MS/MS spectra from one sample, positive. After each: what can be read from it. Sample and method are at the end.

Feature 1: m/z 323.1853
81.0701 2
93.0701 1
95.0857 2
107.0856 2
109.0650 1
109.1014 3
119.0856 1
121.1013 2
123.0805 1
123.1170 2
133.1014 1
135.0807 1
135.1169 1
137.0965 1
145.1016 1
159.1171 1
161.0963 1
165.0911 1
171.1167 1
189.0923 1
207.1018 10 C12H15O3+
209.1536 3
245.1540 1
263.1643 85 C16H23O3+ loss of C2H4O2
291.1591 100 C17H23O4+ loss of CH4O
305.1744 1
305.2108 2
323.1857 18 precursor
-> Ion formula C18H27O5+; adduct and structure open. Elutes at 10.2 min.

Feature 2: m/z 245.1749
79.0545 12 C6H7+
81.0701 28 C6H9+
83.0493 7 C5H7O+
83.0858 9 C6H11+
93.0700 24 C7H9+
95.0856 18 C7H11+
97.0649 19 C6H9O+
97.1013 25 C7H13+
107.0856 23 C8H11+
111.1169 17 C8H15+
121.1013 88 C9H13+
125.0963 15 C8H13O+
131.0856 13 C10H11+
135.1169 38 C10H15+
139.1118 100 C9H15O+
145.1013 5 C11H13+
149.0963 25 C10H13O+ loss of C3H12O3
153.1275 26 C10H17O+ loss of C3H8O3
163.1119 7 C11H15O+ loss of C2H10O3
167.1069 7 C10H15O2+ loss of C3H10O2
171.1380 5 C10H19O2+ loss of C3H6O2
177.1640 13
185.1174 5 C10H17O3+ loss of C3H8O
185.1539 9 C11H21O2+ loss of C2H4O2
195.1745 6
203.1277 19 C10H19O4+ loss of C3H6
217.1437 53 C11H21O4+ loss of C2H4
231.1593 68 C12H23O4+ loss of CH2
-> Likely formula C13H24O4 ([M+H]+, ion C13H25O4+). Elutes at 10.1 min.

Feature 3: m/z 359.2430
81.0702 17 C6H9+
83.0494 21 C5H7O+
83.0857 12 C6H11+
93.0700 13 C7H9+
95.0856 21 C7H11+
97.0650 14 C6H9O+
97.1012 9 C7H13+
101.0598 26 C5H9O2+
107.0856 16 C8H11+
109.1012 12 C8H13+
111.0442 100 C6H7O2+
111.0803 10 C7H11O+
115.0755 49 C6H11O2+
119.0855 12 C9H11+
121.1012 18 C9H13+
123.1170 10 C9H15+
129.0546 48 C6H9O3+
133.1013 10 C10H13+
135.1168 12 C10H15+
143.0704 50 C7H11O3+
147.0653 14 C6H11O4+
161.0814 38 C7H13O4+
163.1483 24 C12H19+
181.1588 17 C12H21O+
291.2314 20
323.2603 9
327.1587 11
341.2128 10
-> Likely formula C19H34O6 ([M+H]+, ion C19H35O6+). Class: Fatty Acyls. Elutes at 10.2 min.

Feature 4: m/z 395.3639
81.0703 23 C6H9+
83.0857 13 C6H11+
93.0702 17 C7H9+
95.0858 26 C7H11+
105.0701 13 C8H9+
107.0857 23 C8H11+
109.0650 16 C7H9O+
109.1014 24 C8H13+
119.0856 24 C9H11+
121.1016 20 C9H13+
123.0807 16 C8H11O+
123.1172 14 C9H15+
131.0861 16 C10H11+
133.1017 18 C10H13+
135.0805 15 C9H11O+
135.1171 14 C10H15+
137.0963 13 C9H13O+
145.1013 14 C11H13+
147.1172 14 C11H15+
149.0962 15 C10H13O+
157.1012 14 C12H13+
159.1173 14 C12H15+
171.1170 14 C13H15+
197.2018 46 C12H25N2+
267.1192 25
377.2310 14
377.3530 40 C24H45N2O+ loss of H2O
395.3636 100 precursor
-> Best ion formula, uncertain: C24H47N2O2+. Elutes at 10.1 min.

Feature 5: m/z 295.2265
81.0702 40 C6H9+
83.0857 20 C6H11+
85.0651 18 C5H9O+
93.0700 31 C7H9+
95.0857 62 C7H11+
105.0700 18 C8H9+
107.0857 46 C8H11+
109.1013 85 C8H13+
119.0857 29 C9H11+
121.1013 42 C9H13+
123.0803 18 C8H11O+
123.1170 37 C9H15+
125.0962 21 C8H13O+
133.1012 30 C10H13+
135.1172 30 C10H15+
137.0964 27 C9H13O+
147.1171 27 C11H15+
149.1327 82 C11H17+
151.1120 27 C10H15O+
161.1328 24 C12H17+
175.1481 21 C13H19+
235.1689 19 C15H23O2+ loss of C3H8O
249.2214 21 C17H29O+ loss of CH2O2
259.2062 21 C18H27O+ loss of 2 H2O
263.1628 34
267.2318 34 C17H31O2+ loss of CO
277.2159 90 C18H29O2+ loss of H2O
295.2259 100 precursor
-> Ion formula C18H31O3+; adduct and structure open. Elutes at 10.1 min.

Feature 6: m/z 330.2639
81.0702 34 C6H9+
83.0858 12 C6H11+
93.0701 11 C7H9+
95.0857 35 C7H11+
97.1013 10 C7H13+
107.0858 12 C8H11+
109.1013 87 C8H13+
121.1014 51 C9H13+
123.1170 27 C9H15+
133.1013 9 C10H13+
135.1170 97 C10H15+
137.0962 8 C9H13O+
137.1327 9 C10H17+
139.1119 32 C9H15O+
147.1170 9 C11H15+
149.1328 9 C11H17+
161.1328 10 C12H17+
173.1176 22 C9H17O3+
187.1330 10 C10H19O3+
217.1955 100 C16H25+
235.2060 60 C16H27O+ loss of C2H9NO3
245.1905 8 C17H25O+ loss of CH11NO3
263.2006 28 C17H27O2+ loss of CH9NO2
277.2158 8 C18H29O2+ loss of 2 H2O + NH3
281.2109 72 C17H29O3+ loss of CH7NO
295.2264 31 C18H31O3+ loss of H2O + NH3
312.3267 8
313.2370 15 C18H33O4+ loss of NH3
-> Ion formula C18H36NO4+; adduct and structure open. Elutes at 10.1 min.

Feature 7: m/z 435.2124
81.0702 3
93.0703 2
95.0857 3
105.0700 2
107.0857 3
109.0649 2
109.1014 4
115.0756 25 C6H11O2+
119.0858 3
121.1012 2
123.0806 2
133.1012 3
141.0894 2
145.1014 2
146.9820 28 C2H5NaO4P+
147.1169 2
149.0963 2
151.0757 2
157.1013 2
159.1171 2
171.1170 2
173.0962 2
203.0450 6 C6H13NaO4P+
221.0558 12 C6H15NaO5P+
321.1440 100 C12H27NaO6P+
389.1086 2
412.1238 2
435.2149 11 precursor
-> Likely formula C18H37O8P ([M+Na]+, ion C18H37NaO8P+). Class: Organic phosphoric acids and derivatives. Elutes at 10.2 min.
Possible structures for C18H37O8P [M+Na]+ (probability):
bis(2-butoxyethyl) 2-(4-oxobutoxy)ethyl phosphate, CCCCOCCOP(=O)(OCCOCCCC)OCCOCCCC=O, p=11%
CCCCOCCOP(=O)(OCCOCCCC)OCCOC(=O)CCC (in silico), p=8%
CCCCOCCOP(=O)(OCCOCCCC)OCCOC(=O)C(C)C (in silico), p=3%
not listed, p=78%

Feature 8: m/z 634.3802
79.0547 6 C6H7+
81.0703 8 C6H9+
83.0859 10 C6H11+
93.0701 8 C7H9+
95.0857 5 C7H11+
97.1014 39 C7H13+
107.0858 17 C8H11+
109.1015 6 C8H13+
111.0806 6 C7H11O+
125.0964 70 C8H13O+
135.0808 12 C9H11O+
149.0963 6 C10H13O+
153.0916 17 C9H13O2+
171.1020 14 C9H15O3+
189.1124 50 C9H17O4+
203.1275 17 C10H19O4+
227.1284 100 C12H19O4+
242.2847 5 C16H36N+
245.1386 8 C12H21O5+
259.1532 5
379.2130 7
397.2229 52 C21H33O7+
411.2379 6 C22H35O7+
415.2338 39 C21H35O8+
429.2491 70 C22H37O8+
447.3470 5 C28H47O4+
567.3151 8 C30H47O10+ loss of CH9NO2
599.3446 37 C31H51O11+ loss of H2O + NH3
-> Likely formula C31H52O12 ([M+NH4]+, ion C31H56NO12+). Elutes at 10.1 min.

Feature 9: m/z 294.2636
81.0700 6 C6H9+
83.0858 6 C6H11+
85.0649 7 C5H9O+
85.1015 16 C6H13+
87.0442 7 C4H7O2+
89.0599 100
95.0855 17 C7H11+
105.0697 6 C8H9+
109.1014 14 C8H13+
119.0857 19 C9H11+
121.1010 15 C9H13+
133.0860 32
133.1015 13 C10H13+
135.1172 6 C10H15+
151.0967 91 C6H15O4+
159.1382 70 C9H19O2+
171.1385 37
217.1961 8
238.1170 7
245.1529 13
248.1147 16
248.2033 33
262.1521 7
276.1094 19
276.1711 6
276.2030 43
277.1803 14
277.2385 30 C15H33O4+ loss of NH3
-> Likely formula C15H32O4 ([M+NH4]+, ion C15H36NO4+). Class: Organooxygen compounds. Elutes at 10.0 min.
Possible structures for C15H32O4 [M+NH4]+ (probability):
2-[2-(2-nonoxyethoxy)ethoxy]ethanol, CCCCCCCCCOCCOCCOCCO, p=15%
not listed, p=85%

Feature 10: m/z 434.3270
81.0702 10 C6H9+
83.0859 6 C6H11+
85.0651 5 C5H9O+
93.0700 10 C7H9+
95.0493 6 C6H7O+
95.0858 12 C7H11+
97.1014 4 C7H13+
105.0700 4 C8H9+
107.0858 8 C8H11+
109.0651 5 C7H9O+
109.1013 9 C8H13+
112.1123 100 C7H14N+
119.0858 7 C9H11+
121.0649 4 C8H9O+
121.1013 6 C9H13+
123.1170 9 C9H15+
126.0221 29
133.1014 5 C10H13+
135.0806 5 C9H11O+
135.1168 6 C10H15+
147.1174 5 C11H15+
161.0966 5 C11H13O+
177.1278 5 C12H17O+
207.1020 45 C12H15O3+
398.3066 6 C26H40NO2+ loss of 2 H2O
416.3230 30
417.2274 4
434.3276 93 precursor
-> Ion formula C26H44NO4+; adduct and structure open. Elutes at 10.1 min.

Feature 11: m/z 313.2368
81.0702 18 C6H9+
83.0857 7 C6H11+
93.0701 9 C7H9+
95.0857 19 C7H11+
97.1013 6 C7H13+
107.0857 11 C8H11+
109.1014 20 C8H13+
119.0857 7 C9H11+
121.1013 20 C9H13+
123.1170 10 C9H15+
125.0962 7 C8H13O+
133.1013 9 C10H13+
135.1170 23 C10H15+
137.0963 6 C9H13O+
147.1170 8 C11H15+
149.1328 8 C11H17+
151.1121 6 C10H15O+
161.1329 7 C12H17+
165.1277 6 C11H17O+
179.1434 8 C12H19O+
217.1956 13
231.2111 8 C17H27+ loss of CH6O4
235.2060 9
249.2215 21
263.2001 5
277.2161 100 C18H29O2+ loss of 2 H2O
295.2267 22 C18H31O3+ loss of H2O
313.2345 36 precursor
-> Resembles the [M+H-H2O]+ spectrum of FA 18:2;O3 (m/z 311.2217); the precursor differs by +H2. That gives C18H33O4+. Likely change: two more hydrogens (a reduced form). The link is tentative. Elutes at 10.1 min.

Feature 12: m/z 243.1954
79.0545 2
81.0701 26 C6H9+
83.0857 32 C6H11+
85.0650 2
87.0806 2
91.0543 2
93.0700 7 C7H9+
95.0856 58 C7H11+
97.0649 4
97.1013 9 C7H13+
99.0805 3
101.0962 5 C6H13O+
105.0700 3
107.0856 4
109.1013 46 C8H13+
111.0806 6 C7H11O+
111.1170 2
119.0857 5 C9H11+
123.1169 9 C9H15+
133.1013 5 C10H13+
135.1169 11
147.1169 5 C11H15+ loss of C3H12O3
165.1640 23 C12H21+ loss of C2H6O3
175.1483 23 C13H19+ loss of CH8O3
183.1745 7 C12H23O+ loss of C2H4O2
193.1588 4
211.1692 6 C13H23O2+ loss of CH4O
229.1801 100 C13H25O3+ loss of CH2
-> Likely formula C14H26O3 ([M+H]+, ion C14H27O3+). Elutes at 10.2 min.
Possible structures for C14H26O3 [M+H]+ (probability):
methyl 11-oxotridecanoate, CCC(=O)CCCCCCCCCC(=O)OC, p=14%
not listed, p=86%

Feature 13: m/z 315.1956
81.0701 2
95.0856 2
107.0856 2
109.1014 2
131.0856 3 C10H11+
133.1013 2
145.0651 3 C10H9O+
147.0806 4 C10H11O+
157.0651 2
159.1171 2
171.0807 4 C12H11O+
171.1170 2
173.0963 2 C12H13O+
173.1327 2 C13H17+
187.1120 100 C13H15O+
199.1119 9 C14H15O+
209.1329 3 C16H17+
213.1277 6 C15H17O+
227.1436 7 C16H19O+ loss of C4H8O2
227.1781 2
229.1955 6
241.1232 1
251.1793 2 C19H23+ loss of CH2O2 + H2O
255.1388 1
269.1900 10 C19H25O+ loss of CH2O2
273.1491 1 C17H21O3+ loss of C3H6
297.1844 8
315.1955 70 precursor
-> Tentative: 1,4a-dimethyl-9-oxo-7-propan-2-yl-3,4,10,10a-tetrahydro-2H-phenanthrene-1-carboxylic acid (C20H26O3, [M+H]+), CC(C)c1ccc2c(c1)C(=O)CC1C(C)(C(=O)O)CCCC21C, or a close isomer. Compound class: Lipids and lipid-like molecules > Prenol lipids. Elutes at 10.1 min.

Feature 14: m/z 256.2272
79.0546 11 C6H7+
81.0702 71 C6H9+
83.0858 56 C6H11+
93.0701 15 C7H9+
95.0857 100 C7H11+
97.0651 10 C6H9O+
97.1014 77 C7H13+
107.0858 19 C8H11+
109.1014 54 C8H13+
111.1170 33 C8H15+
119.0858 14 C9H11+
121.1014 49 C9H13+
123.1171 32 C9H15+
125.0963 15 C8H13O+
133.1015 25 C10H13+
135.1170 15 C10H15+
137.0965 11 C9H13O+
137.1326 19 C10H17+
139.1120 22 C9H15O+
147.1171 26
151.1121 15
161.1329 16 C12H17+ loss of C3H13NO2
165.1279 15
203.1799 74 C15H23+ loss of 2 H2O + NH3
220.2146 9
221.1904 42 C15H25O+ loss of H2O + NH3
239.2010 16 C15H27O2+ loss of NH3
256.2278 37 precursor
-> Ion formula C15H30NO2+; adduct and structure open. Elutes at 10.2 min.

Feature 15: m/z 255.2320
79.0546 24 C6H7+
81.0702 95 C6H9+
83.0858 92 C6H11+
85.0649 21 C5H9O+
85.1014 32 C6H13+
93.0701 55 C7H9+
95.0857 100 C7H11+
97.0650 45 C6H9O+
97.1014 83 C7H13+
107.0857 65 C8H11+
109.0650 21 C7H9O+
109.1014 62 C8H13+
111.0807 34 C7H11O+
111.1169 29 C8H15+
121.1014 93 C9H13+
123.1170 36 C9H15+
125.0964 36 C8H13O+
135.1170 90 C10H15+
137.1326 22 C10H17+
139.1119 36 C9H15O+
149.1328 68
153.1276 27 C10H17O+
163.1484 54
177.1281 21
177.1641 55 C13H21+ loss of C3H10O2
195.1382 26
219.2113 90 C16H27+ loss of 2 H2O
237.2217 49 C16H29O+ loss of H2O
-> Ion formula C16H31O2+; adduct and structure open. Class: Fatty Acyls. Elutes at 10.2 min.

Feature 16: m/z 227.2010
79.0545 10 C6H7+
81.0702 41 C6H9+
83.0858 23 C6H11+
85.0650 22 C5H9O+
93.0701 22 C7H9+
95.0857 58 C7H11+
97.0653 7 C6H9O+
97.1014 18 C7H13+
99.0806 7 C6H11O+
107.0857 26 C8H11+
109.1014 50 C8H13+
111.0807 7 C7H11O+
111.1170 8 C8H15+
113.0965 7 C7H13O+
121.1015 26 C9H13+
123.1170 12 C9H15+
125.0963 7 C8H13O+
135.1170 35
145.1020 9
149.1328 17 C11H17+ loss of C3H10O2
151.1485 7 C11H19+ loss of C3H8O2
177.1639 13 C13H21+ loss of CH6O2
185.0970 7
191.1796 25 C14H23+ loss of 2 H2O
195.1746 8 C13H23O+ loss of CH4O
209.1328 11
209.1911 8 C14H25O+ loss of H2O
227.2009 100 precursor
-> Ion formula C14H27O2+; adduct and structure open. Elutes at 10.1 min.

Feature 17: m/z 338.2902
83.0858 2
85.1014 19 C6H13+
89.0599 100
91.0544 7 C7H7+
95.0856 3
107.0705 7 C4H11O3+
107.0858 2
109.1013 2
121.1014 2
125.0153 2
127.1485 2
133.0861 48
149.1326 2
151.0968 7 C6H15O4+
155.1073 2
171.1745 2
177.1125 11
195.1230 52 C8H19O5+
212.2378 7 C14H30N+
215.2008 6
261.1488 2
275.2011 2
289.1444 2
289.1801 2
303.1958 2
303.2318 3
321.2114 3
321.2641 57 C17H37O5+ loss of NH3
-> Likely formula C17H36O5 ([M+NH4]+, ion C17H40NO5+). Class: Organooxygen compounds. Elutes at 10.0 min.
Possible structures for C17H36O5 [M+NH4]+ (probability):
2-[2-[2-(2-nonoxyethoxy)ethoxy]ethoxy]ethanol, CCCCCCCCCOCCOCCOCCOCCO, p=34%
2-[2-[2-[2-(7-methyloctoxy)ethoxy]ethoxy]ethoxy]ethanol, CC(C)CCCCCCOCCOCCOCCOCCO, p=6%
not listed, p=60%

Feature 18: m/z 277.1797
85.1015 1
89.0599 5
119.0492 1
133.0861 1
137.0599 2
147.0443 74 C9H7O2+
151.0969 2
165.0550 100 C9H9O3+
203.1069 21 C13H15O2+ loss of C4H10O
217.1590 1
221.1177 52 C13H17O3+ loss of C4H8
245.1541 2
259.1695 6 C17H23O2+ loss of H2O
277.1797 5 precursor
-> Ion formula C17H25O3+; adduct and structure open. Class: Cinnamic acids and derivatives. Elutes at 10.0 min.

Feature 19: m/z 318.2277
81.0702 4 C6H9+
83.0494 2
93.0701 3
95.0857 5 C7H11+
97.0650 2
99.0440 2
107.0857 3
109.1014 3
111.0442 13 C6H7O2+
121.1015 4 C9H13+
135.0805 2
147.0444 7 C9H7O2+
149.1326 2
159.1172 3
163.1484 5 C12H19+
165.0550 16 C9H9O3+
173.1326 5 C13H17+
181.1590 25 C12H21O+
191.1432 4
201.1277 4
203.1069 2
209.1540 11 C13H21O2+
219.1385 6 C14H19O2+ loss of C2H13NO3
221.1178 16
237.1488 32 C14H21O3+ loss of C2H11NO2
255.1593 100 C14H23O4+ loss of C2H9NO
269.1752 24 C15H25O4+ loss of CH7NO
277.1804 3
-> Likely formula C16H28O5 ([M+NH4]+, ion C16H32NO5+). Elutes at 10.0 min.

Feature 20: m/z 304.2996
81.0701 1
91.0544 38 C7H7+
95.0858 1
212.2376 21 C14H30N+ loss of C7H8
304.2997 100 precursor
-> [M]+ of C21H38N: Benzododecinium, CCCCCCCCCCCC[N+](C)(C)Cc1ccccc1, or an isomer much like it. Class: Benzene and substituted derivatives. Elutes at 10.1 min.
Possible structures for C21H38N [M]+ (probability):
Benzododecinium, CCCCCCCCCCCC[N+](C)(C)Cc1ccccc1, p=97%
not listed, p=3%

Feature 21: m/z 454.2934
81.0702 10 C6H9+
83.0857 5 C6H11+
85.0650 4 C5H9O+
85.1014 4 C6H13+
93.0701 5 C7H9+
95.0858 14 C7H11+
97.0650 5 C6H9O+
105.0701 4 C8H9+
107.0857 5 C8H11+
109.0651 7 C7H9O+
109.1014 11 C8H13+
111.0807 6 C7H11O+
119.0858 6 C9H11+
121.0649 4 C8H9O+
121.1016 7 C9H13+
125.0599 4
125.0961 4 C8H13O+
149.0964 4 C10H13O+
155.0109 7 C3H8O5P+
155.1068 13 C9H15O2+
157.1011 4 C12H13+
175.1124 5 C12H15O+
249.0888 5 C10H18O5P+
263.1040 6
282.2790 45 C18H36NO+
313.2735 100 C19H37O3+
393.2407 5 C19H38O6P+ loss of C2H7NO
436.2863 6
-> Level 3: LPE 16:0 | C21H44NO7P | [M+H]+. Elutes at 10.2 min.

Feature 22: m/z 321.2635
81.0703 17 C6H9+
85.1014 16 C6H13+
89.0599 100
95.0858 29 C7H11+
97.0285 16 C5H5O2+
105.0700 15 C8H9+
107.0857 24 C8H11+
109.1014 29 C8H13+
119.0858 25 C9H11+
121.1014 28 C9H13+
123.1171 15 C9H15+
133.0862 36
133.1012 20 C10H13+
145.1013 17 C11H13+
147.1172 16 C11H15+
159.1172 20 C12H15+
173.1327 18 C13H17+
175.1483 24 C13H19+
191.1433 33
193.1594 23
195.1233 31 C8H19O5+
201.1277 15
219.1384 57
265.1086 38
289.1801 22
289.2283 19
303.1958 27
303.2322 17
-> Likely formula C17H36O5 ([M+H]+, ion C17H37O5+). Class: Organooxygen compounds. Elutes at 10.0 min.

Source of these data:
Source given for the study: environmental samples
MS platform: Q-Exactive
Preparation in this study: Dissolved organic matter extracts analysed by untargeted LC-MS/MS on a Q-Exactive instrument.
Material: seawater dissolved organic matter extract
Method: Q-Exactive LC-MS/MS
Dataset: DOM Scripps Pier - 02162016
